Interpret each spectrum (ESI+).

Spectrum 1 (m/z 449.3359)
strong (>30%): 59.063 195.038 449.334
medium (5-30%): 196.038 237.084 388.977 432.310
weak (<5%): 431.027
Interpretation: No annotation. Elutes at 672 s.

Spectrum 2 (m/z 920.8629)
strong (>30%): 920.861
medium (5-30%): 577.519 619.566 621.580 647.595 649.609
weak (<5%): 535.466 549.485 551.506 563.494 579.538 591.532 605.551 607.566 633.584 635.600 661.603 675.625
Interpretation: Ion formula C58H114NO6+; adduct and structure open. Class: Glycerolipids. Elutes at 673 s.
Fragment ions: 551.506 C35H67O4+ | 577.519 C37H69O4+ | 579.538 C37H71O4+ | 605.551 C39H73O4+ | 607.566 C39H75O4+ | 619.566 C40H75O4+ | 621.580 C40H77O4+ | 633.584 C41H77O4+ | 635.600 C41H79O4+ | 647.595 C42H79O4+ | 661.603 C42H79NO4+• | 920.861 C58H114NO6+ (precursor)

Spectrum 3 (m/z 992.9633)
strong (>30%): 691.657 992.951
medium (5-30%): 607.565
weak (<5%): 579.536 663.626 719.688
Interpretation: Likely formula C63H122O6 ([M+NH4]+, ion C63H126NO6+). Class: Glycerolipids. Elutes at 735 s.
Fragment ions: 607.565 C39H75O4+ | 691.657 C45H87O4+ | 992.951 C63H126NO6+ (precursor)

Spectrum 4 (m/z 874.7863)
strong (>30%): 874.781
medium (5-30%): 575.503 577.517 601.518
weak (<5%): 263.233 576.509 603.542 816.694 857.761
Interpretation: [M+NH4]+ of TG 52:3, C55H100O6 (rule-based lipid annotation). Sum composition; the individual chains are not resolved. Elutes at 675 s.
Fragment ions: 575.503 C37H67O4+ | 577.517 C37H69O4+ | 601.518 C39H69O4+ | 857.761 C55H101O6+ (loss of NH3) | 874.781 C55H104NO6+ (precursor)

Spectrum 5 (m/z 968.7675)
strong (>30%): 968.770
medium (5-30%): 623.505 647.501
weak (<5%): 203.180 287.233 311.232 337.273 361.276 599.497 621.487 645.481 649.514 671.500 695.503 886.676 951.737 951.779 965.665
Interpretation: Ion formula C63H102NO6+; adduct and structure open. Class: Glycerolipids. Elutes at 599 s.
Fragment ions: 203.180 C15H23+ | 337.273 C21H37O3+ | 361.276 C23H37O3+ | 621.487 C41H65O4+ | 623.505 C41H67O4+ | 647.501 C43H67O4+ | 695.503 C47H67O4+ | 968.770 C63H102NO6+ (precursor)

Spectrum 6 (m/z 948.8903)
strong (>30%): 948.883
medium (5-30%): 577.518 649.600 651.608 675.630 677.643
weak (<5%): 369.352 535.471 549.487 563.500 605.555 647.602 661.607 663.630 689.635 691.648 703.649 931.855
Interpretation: Formula only (level 4): ion C60H118NO6+; adduct uncertain. Elutes at 692 s.
Fragment ions: 369.352 C27H45+ | 535.471 C34H63O4+ | 549.487 C35H65O4+ | 577.518 C37H69O4+ | 605.555 C39H73O4+ | 647.602 C42H79O4+ | 663.630 C43H83O4+ | 675.630 C44H83O4+ | 677.643 C44H85O4+ | 689.635 C44H83NO4+•

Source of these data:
Organism: Homo sapiens
Study design: Fasted plasma from bipolar disorder patients and healthy controls was profiled by lipidomics after a 7-day diet journaling period. The aim is to find differences in lipid concentrations between bipolar and control subjects while correcting for diet, age, gender and medication.
Material: fasted plasma
Clinical group: healthy control
Method: positive mode QTOF
Title: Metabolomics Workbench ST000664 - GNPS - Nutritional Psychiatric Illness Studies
